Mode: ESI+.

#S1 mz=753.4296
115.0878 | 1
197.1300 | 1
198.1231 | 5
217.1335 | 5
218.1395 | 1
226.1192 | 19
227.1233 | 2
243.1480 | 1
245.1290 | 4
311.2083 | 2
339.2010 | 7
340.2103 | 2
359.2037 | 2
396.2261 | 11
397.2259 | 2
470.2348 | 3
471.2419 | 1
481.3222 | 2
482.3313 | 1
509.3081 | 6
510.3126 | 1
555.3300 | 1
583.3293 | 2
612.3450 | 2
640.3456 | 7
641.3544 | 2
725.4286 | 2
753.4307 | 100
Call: C38H57N8O8+; most likely C38H56N8O8 as [M+H]+. No structure assigned. Confidence 0.96. tR 4.6 min.
Annotated peaks: m/z 217.1335 C13H17N2O+ | m/z 226.1192 C10H16N3O3+ | m/z 245.1290 C14H17N2O2+ | m/z 311.2083 C15H27N4O3+ | m/z 339.2010 C15H31O8+ | m/z 340.2103 C14H26N7O3+ | m/z 359.2037 C14H27N6O5+ | m/z 482.3313 C19H44N7O7+ | m/z 509.3081 C24H41N6O6+ | m/z 555.3300 C29H43N6O5+ | m/z 640.3456 C32H46N7O7+ | m/z 641.3544 C34H49N4O8+ | m/z 753.4307 precursor

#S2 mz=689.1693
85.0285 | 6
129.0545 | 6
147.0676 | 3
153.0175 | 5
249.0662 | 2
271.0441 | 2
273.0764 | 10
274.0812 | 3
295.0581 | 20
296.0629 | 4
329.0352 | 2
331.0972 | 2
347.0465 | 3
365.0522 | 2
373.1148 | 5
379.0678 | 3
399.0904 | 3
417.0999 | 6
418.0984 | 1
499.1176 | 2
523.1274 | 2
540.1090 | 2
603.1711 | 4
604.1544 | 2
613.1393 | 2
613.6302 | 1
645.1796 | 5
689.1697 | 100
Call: C30H34NaO17+; most likely C30H34O17 as [M+Na]+. No structure assigned. Class: Flavonoids. Confidence 0.97. tR 3.1 min.
Chance of each structure for C30H34O17 [M+Na]+: 6''-O-Malonylnaringin, CC1OC(OC2C(Oc3cc(O)c4c(c3)OC(c3ccc(O)cc3)CC4=O)OC(COC(=O)CC(=O)O)C(O)C2O)C(O)C(O)C1O: 0.44 | none of these: 0.56
Annotated peaks: m/z 85.0285 C4H5O2+ | m/z 129.0545 C6H9O3+ | m/z 153.0175 C7H5O4+ | m/z 273.0764 C15H13O5+ | m/z 295.0581 C15H12NaO5+ | m/z 329.0352 C9H13O13+ | m/z 331.0972 C21H15O4+ | m/z 365.0522 C16H13O10+ | m/z 373.1148 C16H21O10+ | m/z 379.0678 C17H15O10+ | m/z 399.0904 C15H20NaO11+ | m/z 417.0999 C15H22NaO12+ | m/z 523.1274 C18H28NaO16+ | m/z 645.1796 C29H34NaO15+ | m/z 689.1697 precursor

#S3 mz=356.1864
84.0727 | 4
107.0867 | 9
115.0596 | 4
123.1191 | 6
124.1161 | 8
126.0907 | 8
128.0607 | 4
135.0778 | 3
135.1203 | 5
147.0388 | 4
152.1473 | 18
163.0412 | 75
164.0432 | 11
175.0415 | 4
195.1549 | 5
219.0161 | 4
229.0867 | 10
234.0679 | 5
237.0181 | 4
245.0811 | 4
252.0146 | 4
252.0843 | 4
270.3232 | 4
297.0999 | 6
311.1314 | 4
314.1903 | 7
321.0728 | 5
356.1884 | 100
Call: The ion is C21H26NO4+. Confidence 0.95. tR 3.9 min.
Annotated peaks: m/z 107.0867 C8H11+ | m/z 126.0907 C7H12NO+ | m/z 229.0867 C14H13O3+ | m/z 245.0811 C14H13O4+ | m/z 356.1884 precursor

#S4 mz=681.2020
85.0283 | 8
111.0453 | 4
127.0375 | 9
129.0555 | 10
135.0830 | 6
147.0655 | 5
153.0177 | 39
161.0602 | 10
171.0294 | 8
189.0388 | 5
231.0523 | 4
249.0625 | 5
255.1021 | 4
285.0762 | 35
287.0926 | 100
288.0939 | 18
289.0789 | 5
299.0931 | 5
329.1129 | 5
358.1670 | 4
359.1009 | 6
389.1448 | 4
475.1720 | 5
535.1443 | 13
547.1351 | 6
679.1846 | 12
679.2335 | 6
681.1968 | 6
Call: C31H37O17+; most likely C31H36O17 as [M+H]+. No structure assigned. Confidence 0.95. tR 3.9 min.
Chance of each structure for C31H36O17 [M+H]+: COc1ccc(C2CC(=O)c3c(O)cc(OC4OC(COC(=O)CC(=O)O)C(O)C(O)C4OC4OC(C)C(O)C(O)C4O)cc3O2)cc1 (in silico): 0.14 | none of these: 0.86
Annotated peaks: m/z 85.0283 C4H5O2+ | m/z 129.0555 C6H9O3+ | m/z 147.0655 C6H11O4+ | m/z 153.0177 C7H5O4+ | m/z 161.0602 C10H9O2+ | m/z 171.0294 C7H7O5+ | m/z 189.0388 C7H9O6+ | m/z 255.1021 C16H15O3+ | m/z 285.0762 C16H13O5+ | m/z 287.0926 C16H15O5+ | m/z 299.0931 C17H15O5+ | m/z 535.1443 C25H27O13+ | m/z 681.1968 precursor

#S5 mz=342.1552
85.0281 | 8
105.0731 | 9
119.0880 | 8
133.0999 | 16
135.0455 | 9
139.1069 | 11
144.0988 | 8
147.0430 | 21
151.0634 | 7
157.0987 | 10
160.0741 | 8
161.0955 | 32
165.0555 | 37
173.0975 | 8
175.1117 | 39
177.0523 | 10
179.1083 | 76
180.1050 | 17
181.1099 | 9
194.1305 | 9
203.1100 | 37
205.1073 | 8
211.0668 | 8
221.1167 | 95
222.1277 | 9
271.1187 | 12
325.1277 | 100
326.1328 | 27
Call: The ion is C16H24NO7+. Confidence 0.94. tR 2.9 min.
Annotated peaks: m/z 85.0281 C4H5O2+ | m/z 161.0955 C11H13O+ | m/z 165.0555 C9H9O3+ | m/z 175.1117 C12H15O+ | m/z 205.1073 C9H17O5+ | m/z 221.1167 C13H17O3+ | m/z 271.1187 C13H19O6+ | m/z 325.1277 C16H21O7+

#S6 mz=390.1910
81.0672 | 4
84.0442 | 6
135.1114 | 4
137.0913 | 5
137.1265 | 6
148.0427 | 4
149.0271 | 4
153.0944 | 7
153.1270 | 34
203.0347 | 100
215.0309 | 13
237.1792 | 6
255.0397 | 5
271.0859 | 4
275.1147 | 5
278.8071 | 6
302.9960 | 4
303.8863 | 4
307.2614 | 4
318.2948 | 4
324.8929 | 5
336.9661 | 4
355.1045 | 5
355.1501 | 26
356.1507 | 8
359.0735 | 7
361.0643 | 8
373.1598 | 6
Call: C21H28NO6+; most likely C21H24O6 as [M+NH4]+. No structure assigned. Confidence 0.96. tR 5.0 min.
Chance of each structure for C21H24O6 [M+NH4]+: 6',7'-Dihydroxybergamottin, CC(=CCOc1c2ccoc2cc2oc(=O)ccc12)CCC(O)C(C)(C)O: 0.47 | CC(=CCOc1c2occc2cc2ccc(=O)oc12)CCC(O)C(C)(C)O: 0.10 | CC(=CCOc1cc(=O)oc2cc3occc3cc12)CCC(O)C(C)(C)O: 0.05 | none of these: 0.38
Annotated peaks: m/z 153.1270 C10H17O+ | m/z 203.0347 C11H7O4+

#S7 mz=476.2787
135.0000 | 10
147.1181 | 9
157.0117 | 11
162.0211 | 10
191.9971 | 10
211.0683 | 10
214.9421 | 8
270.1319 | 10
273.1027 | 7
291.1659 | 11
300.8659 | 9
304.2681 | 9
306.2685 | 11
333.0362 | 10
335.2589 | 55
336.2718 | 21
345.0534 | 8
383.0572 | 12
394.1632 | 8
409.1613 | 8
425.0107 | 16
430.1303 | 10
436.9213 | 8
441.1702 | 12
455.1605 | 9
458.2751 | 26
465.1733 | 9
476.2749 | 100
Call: Fragments are those of a lysophosphatidylethanolamine. Mass fits LPE 18:3, C23H42NO7P, as [M+H]+. tR 6.5 min.
Annotated peaks: m/z 191.9971 C9H5O3P+• | m/z 335.2589 C21H35O3+ | m/z 476.2749 precursor

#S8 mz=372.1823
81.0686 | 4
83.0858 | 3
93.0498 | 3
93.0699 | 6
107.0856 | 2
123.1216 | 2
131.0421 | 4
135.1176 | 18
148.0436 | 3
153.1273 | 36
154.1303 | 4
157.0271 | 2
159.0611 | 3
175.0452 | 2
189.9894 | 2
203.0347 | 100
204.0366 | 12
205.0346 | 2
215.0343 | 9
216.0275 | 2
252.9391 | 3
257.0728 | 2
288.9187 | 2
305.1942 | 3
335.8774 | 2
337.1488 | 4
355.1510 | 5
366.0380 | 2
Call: C21H26NO5+; most likely C21H22O5 as [M+NH4]+. No structure assigned. Confidence 0.96. tR 6.7 min.
Chance of each structure for C21H22O5 [M+NH4]+: Epoxybergamottin, CC(=CCOc1c2ccoc2cc2oc(=O)ccc12)CCC1OC1(C)C: 0.17 | none of these: 0.83
Annotated peaks: m/z 93.0699 C7H9+ | m/z 135.1176 C10H15+ | m/z 153.1273 C10H17O+ | m/z 203.0347 C11H7O4+ | m/z 215.0343 C12H7O4+

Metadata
Species: Citrus sinensis
Acquired on: maXis 4G
Preparation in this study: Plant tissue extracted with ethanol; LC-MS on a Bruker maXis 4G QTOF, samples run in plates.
Material: Leaf
Health: Survivor
Genotype: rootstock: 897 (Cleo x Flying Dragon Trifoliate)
Hlb disease rating: 2
Strain: Ruby Red
Data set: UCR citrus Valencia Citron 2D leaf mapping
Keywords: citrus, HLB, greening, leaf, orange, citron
